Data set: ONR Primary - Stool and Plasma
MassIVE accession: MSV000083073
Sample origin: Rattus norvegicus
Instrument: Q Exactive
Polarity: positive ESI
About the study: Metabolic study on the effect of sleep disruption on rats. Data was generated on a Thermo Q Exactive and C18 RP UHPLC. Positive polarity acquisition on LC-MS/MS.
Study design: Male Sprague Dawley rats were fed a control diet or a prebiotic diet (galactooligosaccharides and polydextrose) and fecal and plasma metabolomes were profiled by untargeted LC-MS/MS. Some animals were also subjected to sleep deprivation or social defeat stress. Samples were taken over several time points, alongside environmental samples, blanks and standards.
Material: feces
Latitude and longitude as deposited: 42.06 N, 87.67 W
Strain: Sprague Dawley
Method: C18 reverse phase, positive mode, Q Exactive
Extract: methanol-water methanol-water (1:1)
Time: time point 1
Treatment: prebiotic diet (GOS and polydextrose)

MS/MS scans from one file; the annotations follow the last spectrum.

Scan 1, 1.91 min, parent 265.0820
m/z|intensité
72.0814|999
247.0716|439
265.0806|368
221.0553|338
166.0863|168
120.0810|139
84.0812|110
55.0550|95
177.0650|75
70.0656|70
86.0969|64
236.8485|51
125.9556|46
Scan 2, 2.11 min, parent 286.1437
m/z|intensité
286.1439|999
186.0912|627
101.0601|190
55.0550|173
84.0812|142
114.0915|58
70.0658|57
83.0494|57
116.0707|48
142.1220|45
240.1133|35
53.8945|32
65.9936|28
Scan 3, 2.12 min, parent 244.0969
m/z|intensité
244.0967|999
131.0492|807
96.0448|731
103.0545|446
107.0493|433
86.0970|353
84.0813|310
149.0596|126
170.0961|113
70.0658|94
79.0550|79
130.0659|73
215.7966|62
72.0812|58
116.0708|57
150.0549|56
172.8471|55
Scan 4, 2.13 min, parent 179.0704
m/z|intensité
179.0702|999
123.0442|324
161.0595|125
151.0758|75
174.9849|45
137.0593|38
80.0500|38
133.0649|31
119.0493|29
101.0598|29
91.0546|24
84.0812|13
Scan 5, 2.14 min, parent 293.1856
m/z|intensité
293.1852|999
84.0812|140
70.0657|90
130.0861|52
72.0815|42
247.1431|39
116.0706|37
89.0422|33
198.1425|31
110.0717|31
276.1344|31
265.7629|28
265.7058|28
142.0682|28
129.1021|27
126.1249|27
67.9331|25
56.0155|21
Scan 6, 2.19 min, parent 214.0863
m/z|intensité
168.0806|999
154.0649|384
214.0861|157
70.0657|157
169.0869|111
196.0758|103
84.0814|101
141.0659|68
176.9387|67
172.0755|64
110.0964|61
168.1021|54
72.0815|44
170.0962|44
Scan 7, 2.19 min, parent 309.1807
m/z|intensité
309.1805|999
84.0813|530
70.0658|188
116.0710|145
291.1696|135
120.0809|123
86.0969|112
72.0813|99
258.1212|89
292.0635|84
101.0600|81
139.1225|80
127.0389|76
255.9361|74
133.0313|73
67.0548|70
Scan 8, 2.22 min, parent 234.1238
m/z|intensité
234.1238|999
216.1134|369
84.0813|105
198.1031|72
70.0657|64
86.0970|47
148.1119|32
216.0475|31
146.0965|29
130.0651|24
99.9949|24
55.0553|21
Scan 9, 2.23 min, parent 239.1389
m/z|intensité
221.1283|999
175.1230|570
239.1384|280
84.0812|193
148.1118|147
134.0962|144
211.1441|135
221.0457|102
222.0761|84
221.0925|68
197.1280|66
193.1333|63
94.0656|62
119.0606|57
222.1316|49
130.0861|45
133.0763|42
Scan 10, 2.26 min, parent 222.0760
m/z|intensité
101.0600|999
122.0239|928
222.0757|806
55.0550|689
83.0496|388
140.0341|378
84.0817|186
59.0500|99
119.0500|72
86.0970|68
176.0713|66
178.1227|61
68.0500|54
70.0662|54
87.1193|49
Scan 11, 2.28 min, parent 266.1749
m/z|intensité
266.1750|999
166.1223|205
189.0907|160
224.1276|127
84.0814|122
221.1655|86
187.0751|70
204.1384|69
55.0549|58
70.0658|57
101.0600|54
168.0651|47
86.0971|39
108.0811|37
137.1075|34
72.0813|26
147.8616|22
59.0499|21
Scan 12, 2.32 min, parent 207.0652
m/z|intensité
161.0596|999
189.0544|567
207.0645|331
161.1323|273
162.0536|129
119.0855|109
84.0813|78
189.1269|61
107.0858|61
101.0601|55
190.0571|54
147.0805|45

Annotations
1 (265.0820): Formula C12H12N2O5 ([M+H]+), rings plus double bonds: 8. No structure assigned.
Fragment ions: 265.0806 = C12H13N2O5+ precursor | 247.0716 = C12H11N2O4+ loss of H2O | 221.0553 = C10H9N2O4+ loss of C2H4O | 166.0863 = C9H12NO2+ loss of C3HNO3 | 120.0810 = C8H10N+ loss of C4H3NO5 | 70.0656 = C4H8N+ loss of C8H5NO5 | 55.0550 = C4H7+
2 (286.1437): Composition C17H20NO3+; not identified further.
Fragment ions: 286.1439 = C17H20NO3+ precursor | 186.0912 = C12H12NO+ loss of C5H8O2 | 116.0707 = C5H10NO2+ loss of C12H10O | 114.0915 = C6H12NO+ loss of C11H8O2 | 101.0601 = C5H9O2+ loss of C12H11NO | 84.0812 = C5H10N+ | 83.0494 = C5H7O+ | 70.0658 = C4H8N+ | 55.0550 = C4H7+
3 (244.0969): Composition C14H14NO3+; not identified further.
Structure candidates for C14H14NO3 [M]+, most likely first: 2-(3-hydroxypyridin-1-ium-1-yl)-3-phenylpropanoate, O=C(O)C(Cc1ccccc1)[n+]1cccc(O)c1 (30%) | something else (70%)
Fragment ions: 244.0967 = C14H14NO3+ precursor | 170.0961 = C12H12N+ loss of C2H2O3 | 150.0549 = C8H8NO2+ loss of C6H6O | 149.0596 = C9H9O2+ loss of C5H5NO | 131.0492 = C9H7O+ loss of C5H7NO2 | 130.0659 = C9H8N+ loss of C5H6O3 | 107.0493 = C7H7O+ loss of C7H7NO2 | 103.0545 = C8H7+ loss of C6H7NO3 | 96.0448 = C5H6NO+ loss of C9H8O2 | 79.0550 = C6H7+ loss of C8H7NO3 | 70.0658 = C4H8N+ loss of C10H6O3
4 (179.0704): C10H11O3+; most likely C10H10O3 as [M+H]+. No structure assigned.
Structure candidates for C10H10O3 [M+H]+, most likely first: 5,6-dihydroxy-2-methyl-2,3-dihydroinden-1-one, CC1Cc2cc(O)c(O)cc2C1=O (17%) | 3-(3,4-dihydroxyphenyl)-2-methylprop-2-enal, CC(C=O)=Cc1ccc(O)c(O)c1 (4%) | 6,7-dihydroxy-3,4-dihydro-2H-naphthalen-1-one, O=C1CCCc2cc(O)c(O)cc21 (3%) | something else (76%)
Fragment ions: 179.0702 = C10H11O3+ precursor | 161.0595 = C10H9O2+ loss of H2O | 151.0758 = C9H11O2+ loss of CO | 137.0593 = C8H9O2+ loss of C2H2O | 133.0649 = C9H9O+ loss of CH2O2 | 123.0442 = C7H7O2+ loss of C3H4O | 119.0493 = C8H7O+ loss of C2H4O2 | 91.0546 = C7H7+ loss of C3H4O3
5 (293.1856): Composition C16H25N2O3+; not identified further.
Fragment ions: 293.1852 = C16H25N2O3+ precursor | 130.0861 = C6H12NO2+ loss of C10H13NO | 129.1021 = C6H13N2O+ loss of C10H12O2 | 116.0706 = C5H10NO2+ loss of C11H15NO | 84.0812 = C5H10N+ | 72.0815 = C4H10N+ | 70.0657 = C4H8N+
6 (214.0863): C13H12NO2+; most likely C13H11NO2 as [M+H]+. No structure assigned.
Fragment ions: 214.0861 = C13H12NO2+ precursor | 196.0758 = C13H10NO+ loss of H2O | 172.0755 = C11H10NO+ loss of C2H2O | 170.0962 = C12H12N+ loss of CO2 | 168.0806 = C12H10N+ loss of CH2O2 | 154.0649 = C11H8N+ loss of C2H4O2
7 (309.1807): Ion formula probably C16H25N2O4+.
Fragment ions: 309.1805 = C16H25N2O4+ precursor | 291.1696 = C16H23N2O3+ loss of H2O | 139.1225 = C8H15N2+ loss of C8H10O4 | 127.0389 = C6H7O3+ loss of C10H18N2O | 120.0809 = C8H10N+ loss of C8H15NO4 | 116.0710 = C5H10NO2+ loss of C11H15NO2 | 101.0600 = C5H9O2+ | 86.0969 = C5H12N+ | 84.0813 = C5H10N+ | 72.0813 = C4H10N+ | 70.0658 = C4H8N+ | 67.0548 = C5H7+
8 (234.1238): Ion formula probably C12H16N3O2+.
Fragment ions: 234.1238 = C12H16N3O2+ precursor | 216.1134 = C12H14N3O+ loss of H2O | 198.1031 = C12H12N3+ loss of 2 H2O | 148.1119 = C10H14N+ loss of C2H2N2O2 | 146.0965 = C10H12N+ loss of C2H4N2O2 | 130.0651 = C9H8N+ loss of C3H8N2O2 | 86.0970 = C5H12N+ loss of C7H4N2O2 | 84.0813 = C5H10N+ loss of C7H6N2O2 | 70.0657 = C4H8N+ loss of C8H8N2O2
9 (239.1389): C12H19N2O3+; most likely C12H18N2O3 as [M+H]+. No structure assigned. Likely class: Carboxylic acids and derivatives.
Fragment ions: 239.1384 = C12H19N2O3+ precursor | 221.1283 = C12H17N2O2+ loss of H2O | 211.1441 = C11H19N2O2+ loss of CO | 197.1280 = C10H17N2O2+ loss of C2H2O | 193.1333 = C11H17N2O+ loss of CH2O2 | 175.1230 = C11H15N2+ loss of CH2O2 + H2O | 148.1118 = C10H14N+ loss of C2H5NO3 | 134.0962 = C9H12N+ loss of C3H7NO3 | 133.0763 = C8H9N2+ loss of C4H10O3 | 130.0861 = C6H12NO2+ loss of C6H7NO | 119.0606 = C7H7N2+ loss of C5H12O3 | 94.0656 = C6H8N+ loss of C6H11NO3 | 84.0812 = C5H10N+ loss of C7H9NO3
10 (222.0760): Composition C11H12NO4+; not identified further. Another ion of the same compound would help confirm this.
Fragment ions: 222.0757 = C11H12NO4+ precursor | 176.0713 = C10H10NO2+ loss of CH2O2 | 140.0341 = C6H6NO3+ loss of C5H6O | 122.0239 = C6H4NO2+ loss of C5H8O2 | 119.0500 = C8H7O+ loss of C3H5NO3 | 101.0600 = C5H9O2+ loss of C6H3NO2 | 83.0496 = C5H7O+ loss of C6H5NO3 | 70.0662 = C4H8N+ loss of C7H4O4 | 68.0500 = C4H6N+ loss of C7H6O4 | 59.0500 = C3H7O+ loss of C8H5NO3 | 55.0550 = C4H7+ loss of C7H5NO4
11 (266.1749): Composition C15H24NO3+; not identified further.
Fragment ions: 266.1750 = C15H24NO3+ precursor | 224.1276 = C12H18NO3+ loss of C3H6 | 204.1384 = C13H18NO+ loss of C2H6O2 | 189.0907 = C12H13O2+ loss of C3H11NO | 168.0651 = C8H10NO3+ loss of C7H14 | 166.1223 = C10H16NO+ loss of C5H8O2 | 108.0811 = C7H10N+ loss of C8H14O3 | 101.0600 = C5H9O2+ loss of C10H15NO | 86.0971 = C5H12N+ loss of C10H12O3 | 84.0814 = C5H10N+ loss of C10H14O3 | 72.0813 = C4H10N+ loss of C11H14O3 | 70.0658 = C4H8N+ loss of C11H16O3 | 59.0499 = C3H7O+ | 55.0549 = C4H7+
12 (207.0652): C11H11O4+; most likely C11H10O4 as [M+H]+. No structure assigned.
Fragment ions: 207.0645 = C11H11O4+ precursor | 189.0544 = C11H9O3+ loss of H2O | 161.0596 = C10H9O2+ loss of CH2O2 | 119.0855 = C9H11+ loss of C2O4 | 107.0858 = C8H11+ loss of C3O4
